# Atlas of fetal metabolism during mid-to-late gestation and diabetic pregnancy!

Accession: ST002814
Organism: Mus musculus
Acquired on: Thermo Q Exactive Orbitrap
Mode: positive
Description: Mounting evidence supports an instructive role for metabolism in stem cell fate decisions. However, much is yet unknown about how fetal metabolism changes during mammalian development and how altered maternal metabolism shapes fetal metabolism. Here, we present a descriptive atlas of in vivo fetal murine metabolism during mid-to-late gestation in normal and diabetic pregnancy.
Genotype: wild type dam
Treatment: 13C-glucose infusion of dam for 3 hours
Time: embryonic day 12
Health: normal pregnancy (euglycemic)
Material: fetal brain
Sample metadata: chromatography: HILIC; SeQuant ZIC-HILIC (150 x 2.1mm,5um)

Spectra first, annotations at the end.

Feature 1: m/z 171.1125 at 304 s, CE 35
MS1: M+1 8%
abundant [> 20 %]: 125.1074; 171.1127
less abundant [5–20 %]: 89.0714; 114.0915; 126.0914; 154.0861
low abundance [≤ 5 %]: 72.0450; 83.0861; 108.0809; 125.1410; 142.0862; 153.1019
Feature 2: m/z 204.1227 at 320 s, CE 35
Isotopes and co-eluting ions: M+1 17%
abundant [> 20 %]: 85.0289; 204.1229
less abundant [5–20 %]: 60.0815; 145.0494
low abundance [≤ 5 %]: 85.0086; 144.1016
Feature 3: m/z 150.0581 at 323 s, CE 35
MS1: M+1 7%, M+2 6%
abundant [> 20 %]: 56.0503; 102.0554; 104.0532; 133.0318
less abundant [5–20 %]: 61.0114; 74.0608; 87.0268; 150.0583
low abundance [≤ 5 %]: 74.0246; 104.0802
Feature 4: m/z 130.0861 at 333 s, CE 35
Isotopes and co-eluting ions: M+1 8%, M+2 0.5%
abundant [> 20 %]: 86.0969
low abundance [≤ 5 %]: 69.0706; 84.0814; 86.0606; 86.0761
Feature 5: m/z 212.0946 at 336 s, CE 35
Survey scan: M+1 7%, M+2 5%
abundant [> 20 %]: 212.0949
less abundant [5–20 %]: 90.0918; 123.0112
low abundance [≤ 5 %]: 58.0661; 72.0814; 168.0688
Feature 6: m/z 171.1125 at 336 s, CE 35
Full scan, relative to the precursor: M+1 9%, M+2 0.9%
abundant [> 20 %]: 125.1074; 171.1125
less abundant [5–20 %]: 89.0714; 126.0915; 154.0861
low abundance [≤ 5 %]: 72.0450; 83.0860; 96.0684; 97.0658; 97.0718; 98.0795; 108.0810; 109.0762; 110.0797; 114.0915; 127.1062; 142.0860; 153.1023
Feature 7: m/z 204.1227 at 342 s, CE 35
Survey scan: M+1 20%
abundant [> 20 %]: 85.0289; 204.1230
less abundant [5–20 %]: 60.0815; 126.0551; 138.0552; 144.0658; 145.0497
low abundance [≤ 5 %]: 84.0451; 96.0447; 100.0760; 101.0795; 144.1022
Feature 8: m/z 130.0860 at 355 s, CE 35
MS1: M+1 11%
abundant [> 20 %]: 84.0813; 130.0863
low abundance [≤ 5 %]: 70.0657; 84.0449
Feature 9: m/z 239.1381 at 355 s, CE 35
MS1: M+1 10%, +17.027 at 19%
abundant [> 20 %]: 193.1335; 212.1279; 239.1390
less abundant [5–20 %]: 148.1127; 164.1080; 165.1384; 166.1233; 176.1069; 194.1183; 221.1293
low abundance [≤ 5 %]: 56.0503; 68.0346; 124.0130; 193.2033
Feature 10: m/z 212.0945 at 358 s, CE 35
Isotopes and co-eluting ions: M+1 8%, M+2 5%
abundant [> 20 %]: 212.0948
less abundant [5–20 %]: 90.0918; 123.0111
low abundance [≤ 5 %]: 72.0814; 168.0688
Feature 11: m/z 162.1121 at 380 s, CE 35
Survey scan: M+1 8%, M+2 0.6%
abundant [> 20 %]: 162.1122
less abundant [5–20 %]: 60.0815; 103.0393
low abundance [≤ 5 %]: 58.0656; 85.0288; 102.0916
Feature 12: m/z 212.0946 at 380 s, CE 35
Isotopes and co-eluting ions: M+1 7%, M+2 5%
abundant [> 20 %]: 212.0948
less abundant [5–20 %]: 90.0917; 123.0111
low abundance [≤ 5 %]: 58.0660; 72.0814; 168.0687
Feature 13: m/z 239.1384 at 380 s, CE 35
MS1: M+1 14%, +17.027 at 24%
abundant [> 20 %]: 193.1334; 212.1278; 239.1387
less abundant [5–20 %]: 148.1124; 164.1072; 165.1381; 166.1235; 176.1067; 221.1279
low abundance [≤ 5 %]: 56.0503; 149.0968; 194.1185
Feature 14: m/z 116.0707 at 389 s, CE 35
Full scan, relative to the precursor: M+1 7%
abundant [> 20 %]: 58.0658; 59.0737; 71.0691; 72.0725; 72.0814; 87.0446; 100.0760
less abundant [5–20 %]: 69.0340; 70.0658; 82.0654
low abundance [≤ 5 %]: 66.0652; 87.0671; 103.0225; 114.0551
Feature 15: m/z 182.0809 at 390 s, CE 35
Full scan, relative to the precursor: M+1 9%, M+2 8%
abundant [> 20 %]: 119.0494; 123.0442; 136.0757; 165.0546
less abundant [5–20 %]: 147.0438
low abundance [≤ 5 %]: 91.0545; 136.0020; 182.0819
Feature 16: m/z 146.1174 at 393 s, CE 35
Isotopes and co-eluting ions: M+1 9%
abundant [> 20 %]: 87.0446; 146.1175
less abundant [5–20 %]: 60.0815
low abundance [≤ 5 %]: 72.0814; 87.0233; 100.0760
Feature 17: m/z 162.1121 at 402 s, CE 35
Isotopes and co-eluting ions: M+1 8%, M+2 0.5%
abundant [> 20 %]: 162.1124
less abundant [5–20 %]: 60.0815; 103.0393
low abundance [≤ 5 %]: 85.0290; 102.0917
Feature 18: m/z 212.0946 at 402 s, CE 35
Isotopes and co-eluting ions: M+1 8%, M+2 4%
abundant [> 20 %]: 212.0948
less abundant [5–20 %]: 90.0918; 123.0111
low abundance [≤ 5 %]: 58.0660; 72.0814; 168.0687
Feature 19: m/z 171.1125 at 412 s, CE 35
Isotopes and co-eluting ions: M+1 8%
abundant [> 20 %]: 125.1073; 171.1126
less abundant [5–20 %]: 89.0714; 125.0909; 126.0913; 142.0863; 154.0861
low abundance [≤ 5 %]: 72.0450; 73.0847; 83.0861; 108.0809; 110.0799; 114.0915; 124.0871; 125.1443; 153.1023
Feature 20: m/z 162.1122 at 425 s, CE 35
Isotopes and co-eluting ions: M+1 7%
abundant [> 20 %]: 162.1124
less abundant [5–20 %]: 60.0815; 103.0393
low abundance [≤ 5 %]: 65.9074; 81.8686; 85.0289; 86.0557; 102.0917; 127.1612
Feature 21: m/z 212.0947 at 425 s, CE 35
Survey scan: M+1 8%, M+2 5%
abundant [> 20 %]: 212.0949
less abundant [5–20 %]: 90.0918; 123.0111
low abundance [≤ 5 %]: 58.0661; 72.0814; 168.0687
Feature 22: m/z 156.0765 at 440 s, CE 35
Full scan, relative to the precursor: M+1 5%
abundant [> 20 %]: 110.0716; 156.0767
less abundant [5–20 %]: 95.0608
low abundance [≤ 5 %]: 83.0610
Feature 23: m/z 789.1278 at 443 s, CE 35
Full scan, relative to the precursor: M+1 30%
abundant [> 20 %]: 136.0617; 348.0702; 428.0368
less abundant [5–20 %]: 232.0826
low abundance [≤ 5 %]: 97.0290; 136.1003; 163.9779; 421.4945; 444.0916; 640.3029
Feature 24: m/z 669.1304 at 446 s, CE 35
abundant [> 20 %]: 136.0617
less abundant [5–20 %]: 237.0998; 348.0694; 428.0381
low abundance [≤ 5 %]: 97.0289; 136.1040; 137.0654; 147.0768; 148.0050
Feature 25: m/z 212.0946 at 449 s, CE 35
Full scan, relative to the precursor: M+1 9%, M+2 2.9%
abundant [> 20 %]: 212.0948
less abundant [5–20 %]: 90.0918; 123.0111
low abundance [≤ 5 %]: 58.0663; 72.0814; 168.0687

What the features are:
1 (171.1125): Composition C8H15N2O2+; not identified further.
Structure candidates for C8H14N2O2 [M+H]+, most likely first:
0.10 1,5-diazecane-2,6-dione, O=C1CCCCNC(=O)CCN1
0.90 other
Fragment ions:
72.0450 C3H6NO+ (C5H9NO lost)
83.0861 C6H11+ (C2H4N2O2 lost)
89.0714 C3H9N2O+ (C5H6O lost)
108.0809 C7H10N+ (CH5NO2 lost)
114.0915 C6H12NO+ (C2H3NO lost)
125.1074 C7H13N2+ (CH2O2 lost)
126.0914 C7H12NO+ (CH3NO lost)
142.0862 C7H12NO2+ (CH3N lost)
153.1019 C8H13N2O+ (H2O lost)
154.0861 C8H12NO2+ (NH3 lost)
171.1127 precursor
2 (204.1227): Composition C9H18NO4+; not identified further. Class: Carboxylic acids and derivatives.
Fragment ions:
60.0815 C3H10N+ (C6H8O4 lost)
85.0289 C4H5O2+ (C5H13NO2 lost)
144.1016 C7H14NO2+ (C2H4O2 lost)
145.0494 C6H9O4+ (C3H9N lost)
204.1229 precursor
3 (150.0581): C5H11NO2S, seen as [M+H]+. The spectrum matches Methionine, CSCCC(N)C(=O)O (MSI level 2).
Fragment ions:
56.0503 C3H6N+ (C2H6O2S lost)
61.0114 C2H5S+ (C3H7NO2 lost)
74.0246 C2H4NO2+ (C3H8S lost)
74.0608 C3H8NO+ (C2H4OS lost)
87.0268 C4H7S+ (CH5NO2 lost)
102.0554 C4H8NO2+ (CH4S lost)
104.0532 C4H10NS+ (CH2O2 lost)
133.0318 C5H9O2S+ (NH3 lost)
150.0583 precursor
4 (130.0861): Composition C6H12NO2+; not identified further.
Fragment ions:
84.0814 C5H10N+ (CH2O2 lost)
86.0969 C5H12N+ (CO2 lost)
5 (212.0946): Composition C7H18NO4S+; not identified further. Class: Organic sulfonic acids and derivatives.
Fragment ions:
58.0661 C3H8N+ (C4H10O4S lost)
72.0814 C4H10N+ (C3H8O4S lost)
90.0918 C4H12NO+ (C3H6O3S lost)
123.0112 C3H7O3S+ (C4H11NO lost)
168.0688 C5H14NO3S+ (C2H4O lost)
212.0949 precursor
6 (171.1125): Composition C8H15N2O2+; not identified further.
Structure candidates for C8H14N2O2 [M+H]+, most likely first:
0.10 1,5-diazecane-2,6-dione, O=C1CCCCNC(=O)CCN1
0.90 other
Fragment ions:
72.0450 C3H6NO+ (C5H9NO lost)
83.0860 C6H11+ (C2H4N2O2 lost)
89.0714 C3H9N2O+ (C5H6O lost)
108.0810 C7H10N+ (CH5NO2 lost)
109.0762 C6H9N2+ (C2H6O2 lost)
114.0915 C6H12NO+ (C2H3NO lost)
125.1074 C7H13N2+ (CH2O2 lost)
126.0915 C7H12NO+ (CH3NO lost)
142.0860 C7H12NO2+ (CH3N lost)
153.1023 C8H13N2O+ (H2O lost)
154.0861 C8H12NO2+ (NH3 lost)
171.1125 precursor
7 (204.1227): Composition C9H18NO4+; not identified further. Class: Fatty Acyls.
Fragment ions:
60.0815 C3H10N+ (C6H8O4 lost)
85.0289 C4H5O2+ (C5H13NO2 lost)
100.0760 C5H10NO+ (C4H8O3 lost)
126.0551 C6H8NO2+ (C3H10O2 lost)
138.0552 C7H8NO2+ (C2H10O2 lost)
144.0658 C6H10NO3+ (C3H8O lost)
145.0497 C6H9O4+ (C3H9N lost)
204.1230 precursor
8 (130.0860): Ion C6H12NO2+, likely [M+H]+ of C6H11NO2; structure open. Class: Carboxylic acids and derivatives.
Structure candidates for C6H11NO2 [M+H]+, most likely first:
0.31 Pipecolic acid, O=C(O)C1CCCCN1
0.69 other
Fragment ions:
84.0813 C5H10N+ (CH2O2 lost)
130.0863 precursor
9 (239.1381): Composition C12H19N2O3+; not identified further. Class: Carboxylic acids and derivatives.
Structure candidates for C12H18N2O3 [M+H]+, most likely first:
0.04 O=C(O)C1C2CNCC(C2)C2CCCC(=O)N21
0.04 2-amino-6-(2-formyl-5-methylpyrrol-1-yl)hexanoic acid, Cc1ccc(C=O)n1CCCCC(N)C(=O)O (in silico)
0.03 O=C(O)C1CC2(CN1)CC1(CCCC1)NC2=O
0.89 other
Fragment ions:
56.0503 C3H6N+ (C9H13NO3 lost)
148.1127 C10H14N+ (C2H5NO3 lost)
164.1080 C10H14NO+ (C2H5NO2 lost)
165.1384 C10H17N2+ (C2H2O3 lost)
166.1233 C10H16NO+ (C2H3NO2 lost)
176.1069 C11H14NO+ (CH5NO2 lost)
193.1335 C11H17N2O+ (CH2O2 lost)
194.1183 C11H16NO2+ (CH3NO lost)
212.1279 C11H18NO3+ (HCN lost)
221.1293 C12H17N2O2+ (H2O lost)
239.1390 precursor
10 (212.0945): Composition C7H18NO4S+; not identified further. Class: Organic sulfonic acids and derivatives.
Structure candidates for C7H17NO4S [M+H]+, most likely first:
0.30 C[N+](C)(CCO)CCCS(=O)(=O)[O-]
0.70 other
Fragment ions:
72.0814 C4H10N+ (C3H8O4S lost)
90.0918 C4H12NO+ (C3H6O3S lost)
123.0111 C3H7O3S+ (C4H11NO lost)
168.0688 C5H14NO3S+ (C2H4O lost)
212.0948 precursor
11 (162.1121): Composition C7H16NO3+; not identified further.
Fragment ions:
58.0656 C3H8N+ (C4H8O3 lost)
60.0815 C3H10N+ (C4H6O3 lost)
85.0288 C4H5O2+ (C3H11NO lost)
102.0916 C5H12NO+ (C2H4O2 lost)
103.0393 C4H7O3+ (C3H9N lost)
162.1122 precursor
12 (212.0946): Composition C7H18NO4S+; not identified further.
Fragment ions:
58.0660 C3H8N+ (C4H10O4S lost)
72.0814 C4H10N+ (C3H8O4S lost)
90.0917 C4H12NO+ (C3H6O3S lost)
123.0111 C3H7O3S+ (C4H11NO lost)
168.0687 C5H14NO3S+ (C2H4O lost)
212.0948 precursor
13 (239.1384): Composition C12H19N2O3+; not identified further. Class: Carboxylic acids and derivatives.
Structure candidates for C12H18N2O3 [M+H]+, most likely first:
0.04 O=C(O)C1C2CNCC(C2)C2CCCC(=O)N21
0.04 2-amino-6-(2-formyl-5-methylpyrrol-1-yl)hexanoic acid, Cc1ccc(C=O)n1CCCCC(N)C(=O)O (in silico)
0.03 O=C(O)C1CC2(CN1)CC1(CCCC1)NC2=O
0.89 other
Fragment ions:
148.1124 C10H14N+ (C2H5NO3 lost)
164.1072 C10H14NO+ (C2H5NO2 lost)
165.1381 C10H17N2+ (C2H2O3 lost)
166.1235 C10H16NO+ (C2H3NO2 lost)
176.1067 C11H14NO+ (CH5NO2 lost)
193.1334 C11H17N2O+ (CH2O2 lost)
194.1185 C11H16NO2+ (CH3NO lost)
212.1278 C11H18NO3+ (HCN lost)
221.1279 C12H17N2O2+ (H2O lost)
239.1387 precursor
14 (116.0707): Ion C5H10NO2+, likely [M+H]+ of C5H9NO2; structure open.
Structure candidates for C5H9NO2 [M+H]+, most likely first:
0.38 Proline, O=C(O)C1CCCN1
0.62 other
Fragment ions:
58.0658 C3H8N+ (C2H2O2 lost)
69.0340 C4H5O+ (CH5NO lost)
70.0658 C4H8N+ (CH2O2 lost)
72.0814 C4H10N+ (CO2 lost)
87.0446 C4H7O2+ (CH3N lost)
15 (182.0809): C9H11NO3, seen as [M+H]+. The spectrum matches Tyrosine, NC(Cc1ccc(O)cc1)C(=O)O (MSI level 2).
Fragment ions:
91.0545 C7H7+ (C2H5NO3 lost)
119.0494 C8H7O+ (CH5NO2 lost)
123.0442 C7H7O2+ (C2H5NO lost)
136.0757 C8H10NO+ (CH2O2 lost)
147.0438 C9H7O2+ (H2O + NH3 lost)
165.0546 C9H9O3+ (NH3 lost)
182.0819 precursor
16 (146.1174): Composition C7H16NO2+; not identified further.
Fragment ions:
60.0815 C3H10N+ (C4H6O2 lost)
87.0446 C4H7O2+ (C3H9N lost)
100.0760 C5H10NO+ (C2H6O lost)
146.1175 precursor
17 (162.1121): Composition C7H16NO3+; not identified further.
Fragment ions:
60.0815 C3H10N+ (C4H6O3 lost)
85.0290 C4H5O2+ (C3H11NO lost)
102.0917 C5H12NO+ (C2H4O2 lost)
103.0393 C4H7O3+ (C3H9N lost)
162.1124 precursor
18 (212.0946): Composition C7H18NO4S+; not identified further.
Fragment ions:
58.0660 C3H8N+ (C4H10O4S lost)
72.0814 C4H10N+ (C3H8O4S lost)
90.0918 C4H12NO+ (C3H6O3S lost)
123.0111 C3H7O3S+ (C4H11NO lost)
168.0687 C5H14NO3S+ (C2H4O lost)
212.0948 precursor
19 (171.1125): Composition C8H15N2O2+; not identified further.
Structure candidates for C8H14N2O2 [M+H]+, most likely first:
0.10 1,5-diazecane-2,6-dione, O=C1CCCCNC(=O)CCN1
0.90 other
Fragment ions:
72.0450 C3H6NO+ (C5H9NO lost)
83.0861 C6H11+ (C2H4N2O2 lost)
89.0714 C3H9N2O+ (C5H6O lost)
108.0809 C7H10N+ (CH5NO2 lost)
114.0915 C6H12NO+ (C2H3NO lost)
125.1073 C7H13N2+ (CH2O2 lost)
126.0913 C7H12NO+ (CH3NO lost)
142.0863 C7H12NO2+ (CH3N lost)
153.1023 C8H13N2O+ (H2O lost)
154.0861 C8H12NO2+ (NH3 lost)
171.1126 precursor
20 (162.1122): Composition C7H16NO3+; not identified further.
Fragment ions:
60.0815 C3H10N+ (C4H6O3 lost)
85.0289 C4H5O2+ (C3H11NO lost)
102.0917 C5H12NO+ (C2H4O2 lost)
103.0393 C4H7O3+ (C3H9N lost)
162.1124 precursor
21 (212.0947): Composition C7H18NO4S+; not identified further. Class: Organic sulfonic acids and derivatives.
Fragment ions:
58.0661 C3H8N+ (C4H10O4S lost)
72.0814 C4H10N+ (C3H8O4S lost)
90.0918 C4H12NO+ (C3H6O3S lost)
123.0111 C3H7O3S+ (C4H11NO lost)
168.0687 C5H14NO3S+ (C2H4O lost)
212.0949 precursor
22 (156.0765): Best structure, with high confidence: histidine, NC(Cc1c[nH]cn1)C(=O)O (C6H9N3O2, [M+H]+). Class: Carboxylic acids and derivatives.
Structure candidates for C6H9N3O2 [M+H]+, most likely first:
0.91 histidine, NC(Cc1c[nH]cn1)C(=O)O
0.09 other
Fragment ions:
95.0608 C5H7N2+ (CH3NO2 lost)
110.0716 C5H8N3+ histidine immonium
156.0767 precursor
23 (789.1278): Unknown.
24 (669.1304): Not annotated.
25 (212.0946): Composition C7H18NO4S+; not identified further.
Fragment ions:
72.0814 C4H10N+ (C3H8O4S lost)
90.0918 C4H12NO+ (C3H6O3S lost)
123.0111 C3H7O3S+ (C4H11NO lost)
168.0687 C5H14NO3S+ (C2H4O lost)
212.0948 precursor
